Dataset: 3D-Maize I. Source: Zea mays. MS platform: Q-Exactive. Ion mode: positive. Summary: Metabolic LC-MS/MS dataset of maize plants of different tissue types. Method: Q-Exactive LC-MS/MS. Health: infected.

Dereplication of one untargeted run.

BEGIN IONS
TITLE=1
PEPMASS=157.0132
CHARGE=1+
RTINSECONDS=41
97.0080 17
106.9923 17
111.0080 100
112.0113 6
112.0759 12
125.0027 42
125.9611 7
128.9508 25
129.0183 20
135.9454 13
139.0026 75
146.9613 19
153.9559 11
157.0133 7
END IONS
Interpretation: The ion is C6H5O5+.
Annotated peaks: 111.0080 C5H3O3+; 129.0183 C5H5O4+; 157.0133 C6H5O5+ (precursor)
Structure candidates, most likely first: Citric acid, O=C(O)CC(O)(CC(=O)O)C(=O)O as [M+H-2H2O]+ (0.30); 2-(2,5-dioxofuran-3-yl)acetic acid, O=C(O)CC1=CC(=O)OC1=O as [M+H]+ (0.17); 2,6-dioxo-3H-pyran-5-carboxylic acid, O=C1CC=C(C(=O)O)C(=O)O1 as [M+H]+ (0.09); O=C1C=C(C(=O)O)CC(=O)O1 as [M+H]+ (0.08); 2-(3-hydroxy-5-oxofuran-2-ylidene)acetic acid, O=C(O)C=C1OC(=O)C=C1O as [M+H]+ (0.03); not listed (0.33)

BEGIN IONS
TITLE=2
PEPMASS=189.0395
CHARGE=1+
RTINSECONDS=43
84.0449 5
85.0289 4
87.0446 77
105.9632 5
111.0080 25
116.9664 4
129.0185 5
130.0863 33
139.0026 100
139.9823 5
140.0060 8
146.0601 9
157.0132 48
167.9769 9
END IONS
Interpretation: C7H9O6+; most likely C7H8O6 as [M+H]+. No structure assigned.
Annotated peaks: 87.0446 C4H7O2+; 111.0080 C5H3O3+; 129.0185 C5H5O4+; 157.0132 C6H5O5+
Structure candidates for C7H8O6 [M+H]+, most likely first: 2-(2-methoxy-2-oxoethylidene)butanedioic acid, COC(=O)C=C(CC(=O)O)C(=O)O (0.26); 3-(methoxycarbonyl)pent-2-enedioic acid, COC(=O)C(=CC(=O)O)CC(=O)O (0.13); not listed (0.61)

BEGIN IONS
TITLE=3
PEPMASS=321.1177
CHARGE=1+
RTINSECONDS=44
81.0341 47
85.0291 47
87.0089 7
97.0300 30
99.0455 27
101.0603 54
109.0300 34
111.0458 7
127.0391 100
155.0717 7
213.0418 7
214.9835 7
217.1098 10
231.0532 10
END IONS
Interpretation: The ion is C13H21O9+. Another ion of the same compound would help confirm this.
Annotated peaks: 81.0341 C5H5O+; 85.0291 C4H5O2+; 101.0603 C5H9O2+; 127.0391 C6H7O3+

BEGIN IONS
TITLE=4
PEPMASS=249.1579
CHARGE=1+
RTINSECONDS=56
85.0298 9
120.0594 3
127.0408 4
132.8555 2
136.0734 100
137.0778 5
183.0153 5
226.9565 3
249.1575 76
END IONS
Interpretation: The ion is C12H22N2NaO2+.
Annotated peaks: 136.0734 C6H11NNaO+; 249.1575 C12H22N2NaO2+ (precursor)

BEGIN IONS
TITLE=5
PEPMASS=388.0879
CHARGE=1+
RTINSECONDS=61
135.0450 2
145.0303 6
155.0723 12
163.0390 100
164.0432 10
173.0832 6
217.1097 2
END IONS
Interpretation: C15H18NO11+; most likely C15H14O11 as [M+NH4]+. No structure assigned.
Annotated peaks: 155.0723 C11H9N+•; 163.0390 C9H7O3+
Structure candidates for C15H14O11 [M+NH4]+, most likely first: 2-O-Caffeoylhydroxycitric acid, O=C(O)CC(O)(C(=O)O)C(OC(=O)C=Cc1ccc(O)c(O)c1)C(=O)O (0.23); not listed (0.77)

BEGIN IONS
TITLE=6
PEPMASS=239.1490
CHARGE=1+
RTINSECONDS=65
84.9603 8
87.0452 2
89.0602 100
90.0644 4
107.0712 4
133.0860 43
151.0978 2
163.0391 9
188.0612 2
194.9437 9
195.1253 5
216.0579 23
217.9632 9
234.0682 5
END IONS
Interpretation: The ion is C10H23O6+. Possibly formed in the source.
Annotated peaks: 89.0602 C4H9O2+; 133.0860 C6H13O3+

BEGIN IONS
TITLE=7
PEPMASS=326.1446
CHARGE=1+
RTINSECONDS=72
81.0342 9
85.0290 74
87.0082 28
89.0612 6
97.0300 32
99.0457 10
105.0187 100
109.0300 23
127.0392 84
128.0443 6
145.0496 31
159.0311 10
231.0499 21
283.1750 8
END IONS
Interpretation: C12H24NO9+; most likely C12H20O9 as [M+NH4]+. No structure assigned.
Annotated peaks: 81.0342 C5H5O+; 85.0290 C4H5O2+; 87.0082 C3H3O3+; 105.0187 C3H5O4+; 127.0392 C6H7O3+; 145.0496 C6H9O4+; 231.0499 C9H11O7+
Structure candidates for C12H20O9 [M+NH4]+, most likely first: CC(C)OC1OC(COC(=O)CC(=O)O)C(O)C(O)C1O (in silico) (0.15); CCCOC1OC(COC(=O)CC(=O)O)C(O)C(O)C1O (in silico) (0.07); not listed (0.78)

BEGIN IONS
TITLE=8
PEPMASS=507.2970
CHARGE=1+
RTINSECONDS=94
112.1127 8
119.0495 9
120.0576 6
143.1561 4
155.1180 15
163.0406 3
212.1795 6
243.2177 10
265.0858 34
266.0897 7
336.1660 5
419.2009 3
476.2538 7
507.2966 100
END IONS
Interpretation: Unassigned.

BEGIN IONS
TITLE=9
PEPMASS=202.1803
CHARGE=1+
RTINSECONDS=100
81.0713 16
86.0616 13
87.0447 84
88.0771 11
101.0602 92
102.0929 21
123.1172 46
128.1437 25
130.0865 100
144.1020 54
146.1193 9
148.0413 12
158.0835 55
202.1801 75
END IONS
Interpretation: The ion is C11H24NO2+.
Annotated peaks: 87.0447 C4H7O2+; 101.0602 C5H9O2+; 123.1172 C9H15+; 128.1437 C8H18N+; 130.0865 C6H12NO2+; 144.1020 C7H14NO2+; 202.1801 C11H24NO2+ (precursor)

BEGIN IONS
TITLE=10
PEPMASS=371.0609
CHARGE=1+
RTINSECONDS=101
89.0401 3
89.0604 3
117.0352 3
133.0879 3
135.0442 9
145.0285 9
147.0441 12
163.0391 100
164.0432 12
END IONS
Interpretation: C15H15O11+; most likely C15H14O11 as [M+H]+. No structure assigned.
Annotated peaks: 135.0442 C8H7O2+; 145.0285 C9H5O2+; 147.0441 C9H7O2+; 163.0391 C9H7O3+
Structure candidates for C15H14O11 [M+H]+, most likely first: 2-O-Caffeoylhydroxycitric acid, O=C(O)CC(O)(C(=O)O)C(OC(=O)C=Cc1ccc(O)c(O)c1)C(=O)O (0.17); not listed (0.83)

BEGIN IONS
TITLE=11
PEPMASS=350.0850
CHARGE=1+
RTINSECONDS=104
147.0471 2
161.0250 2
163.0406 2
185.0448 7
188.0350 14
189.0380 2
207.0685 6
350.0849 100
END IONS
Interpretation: C14H17NNaO8+; most likely C14H17NO8 as [M+Na]+. No structure assigned.
Annotated peaks: 185.0448 C8H9O5+; 188.0350 C10H6NO3+; 350.0849 C14H17NNaO8+ (precursor)
Structure candidates for C14H17NO8 [M+Na]+, most likely first: HBOA + O-Hex, O=C1Nc2ccccc2OC1OC1OC(CO)C(O)C(O)C1O (0.28); O=C1Oc2ccccc2NC1OC1OC(CO)C(O)C(O)C1O (0.05); not listed (0.67)

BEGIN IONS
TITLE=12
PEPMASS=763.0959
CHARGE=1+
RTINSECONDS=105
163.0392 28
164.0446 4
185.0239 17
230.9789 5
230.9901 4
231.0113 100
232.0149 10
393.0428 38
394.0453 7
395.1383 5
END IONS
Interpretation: The ion is C30H28NaO22+.
Annotated peaks: 163.0392 C9H7O3+; 231.0113 C6H8NaO8+; 393.0428 C15H14NaO11+
Structure candidates for C15H14O11 [2M+Na]+, most likely first: 2-O-Caffeoylhydroxycitric acid, O=C(O)CC(O)(C(=O)O)C(OC(=O)C=Cc1ccc(O)c(O)c1)C(=O)O (0.30); not listed (0.70)

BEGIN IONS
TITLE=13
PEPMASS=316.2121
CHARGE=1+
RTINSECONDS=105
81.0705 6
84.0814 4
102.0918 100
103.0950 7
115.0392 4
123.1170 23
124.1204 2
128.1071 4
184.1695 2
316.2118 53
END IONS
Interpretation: C16H30NO5+; most likely C16H29NO5 as [M+H]+. No structure assigned. Likely class: Fatty Acyls.
Annotated peaks: 81.0705 C6H9+; 102.0918 C5H12NO+; 115.0392 C5H7O3+; 123.1170 C9H15+; 128.1071 C7H14NO+; 316.2118 C16H30NO5+ (precursor)
Structure candidates for C16H29NO5 [M+H]+, most likely first: COC(=O)CCC(=O)OCCN1C(C)(C)CC(O)CC1(C)C (0.11); CC1(C)CC(OC(=O)CCCC(=O)O)CC(C)(C)N1CCO (in silico) (0.03); COC(=O)CCC(=O)OC1CC(C)(C)N(CCO)C(C)(C)C1 (in silico) (0.03); not listed (0.83)

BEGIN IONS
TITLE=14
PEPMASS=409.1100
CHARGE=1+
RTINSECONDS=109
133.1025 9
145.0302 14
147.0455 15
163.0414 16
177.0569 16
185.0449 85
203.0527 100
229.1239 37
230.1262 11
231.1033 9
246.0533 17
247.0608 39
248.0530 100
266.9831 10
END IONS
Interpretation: Not annotated.

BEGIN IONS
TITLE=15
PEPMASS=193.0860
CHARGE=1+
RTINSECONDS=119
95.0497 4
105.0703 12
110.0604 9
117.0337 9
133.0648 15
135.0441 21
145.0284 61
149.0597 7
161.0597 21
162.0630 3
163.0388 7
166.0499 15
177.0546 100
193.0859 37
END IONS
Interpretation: The ion is C11H13O3+.
Annotated peaks: 105.0703 C8H9+; 117.0337 C8H5O+; 133.0648 C9H9O+; 135.0441 C8H7O2+; 145.0284 C9H5O2+; 149.0597 C9H9O2+; 161.0597 C10H9O2+; 163.0388 C9H7O3+; 177.0546 C10H9O3+; 193.0859 C11H13O3+ (precursor)

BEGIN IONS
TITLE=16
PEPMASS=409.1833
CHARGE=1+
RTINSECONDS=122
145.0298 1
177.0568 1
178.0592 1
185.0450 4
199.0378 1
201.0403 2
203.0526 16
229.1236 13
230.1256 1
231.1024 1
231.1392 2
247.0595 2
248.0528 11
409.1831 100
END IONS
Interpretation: C19H30NaO8+; most likely C19H30O8 as [M+Na]+. No structure assigned.
Annotated peaks: 185.0450 C8H9O5+; 201.0403 C8H9O6+; 203.0526 C6H12NaO6+; 231.1392 C15H19O2+; 247.0595 C11H12NaO5+; 248.0528 C9H12O8+•; 409.1831 C19H30NaO8+ (precursor)

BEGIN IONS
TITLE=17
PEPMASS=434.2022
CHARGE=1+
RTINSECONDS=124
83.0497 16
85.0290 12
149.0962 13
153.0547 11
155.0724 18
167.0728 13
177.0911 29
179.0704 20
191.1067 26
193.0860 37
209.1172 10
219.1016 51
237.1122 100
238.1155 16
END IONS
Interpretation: C19H32NO10+; most likely C19H28O10 as [M+NH4]+. No structure assigned.
Annotated peaks: 83.0497 C5H7O+; 85.0290 C4H5O2+; 149.0962 C10H13O+; 153.0547 C8H9O3+; 155.0724 C11H9N+•; 167.0728 C12H9N+•; 177.0911 C11H13O2+; 179.0704 C10H11O3+; 191.1067 C12H15O2+; 193.0860 C11H13O3+; 209.1172 C12H17O3+; 219.1016 C13H15O3+; 237.1122 C13H17O4+

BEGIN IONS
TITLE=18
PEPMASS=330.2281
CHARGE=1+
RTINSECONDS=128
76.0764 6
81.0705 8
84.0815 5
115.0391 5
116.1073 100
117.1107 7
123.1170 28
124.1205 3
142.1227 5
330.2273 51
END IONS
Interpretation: C17H32NO5+; most likely C17H31NO5 as [M+H]+. No structure assigned.
Annotated peaks: 76.0764 C3H10NO+; 81.0705 C6H9+; 84.0815 C5H10N+; 115.0391 C5H7O3+; 116.1073 C6H14NO+; 123.1170 C9H15+; 142.1227 C8H16NO+; 330.2273 C17H32NO5+ (precursor)
Structure candidates for C17H31NO5 [M+H]+, most likely first: COCCN1C(C)(C)CC(OC(=O)CCCC(=O)O)CC1(C)C (in silico) (0.09); COCCN1C(C)(C)CC(OC(=O)CCC(=O)OC)CC1(C)C (in silico) (0.06); not listed (0.85)

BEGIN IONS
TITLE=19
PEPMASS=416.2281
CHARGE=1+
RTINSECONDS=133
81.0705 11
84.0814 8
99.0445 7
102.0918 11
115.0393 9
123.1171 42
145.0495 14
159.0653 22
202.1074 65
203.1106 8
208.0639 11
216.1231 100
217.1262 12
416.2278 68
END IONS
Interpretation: C20H34NO8+; most likely C20H33NO8 as [M+H]+. No structure assigned.
Annotated peaks: 81.0705 C6H9+; 84.0814 C5H10N+; 99.0445 C5H7O2+; 102.0918 C5H12NO+; 115.0393 C5H7O3+; 123.1171 C9H15+; 145.0495 C6H9O4+; 159.0653 C7H11O4+; 202.1074 C9H16NO4+; 216.1231 C10H18NO4+; 416.2278 C20H34NO8+ (precursor)

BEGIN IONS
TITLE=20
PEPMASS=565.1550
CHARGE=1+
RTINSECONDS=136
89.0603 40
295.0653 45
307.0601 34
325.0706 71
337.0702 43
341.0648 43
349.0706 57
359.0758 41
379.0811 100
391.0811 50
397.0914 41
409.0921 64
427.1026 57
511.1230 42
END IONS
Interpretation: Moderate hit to Isoschaftoside, O=c1cc(-c2ccc(O)cc2)oc2c(C3OC(CO)C(O)C(O)C3O)c(O)c(C3OCC(O)C(O)C3O)c(O)c12; C26H28O14 as [M+H]+. The formula is firmer than the structure.
Annotated peaks: 295.0653 C10H15O10+; 307.0601 C18H11O5+; 325.0706 C18H13O6+; 337.0702 C19H13O6+; 397.0914 C21H17O8+; 427.1026 C22H19O9+; 511.1230 C26H23O11+
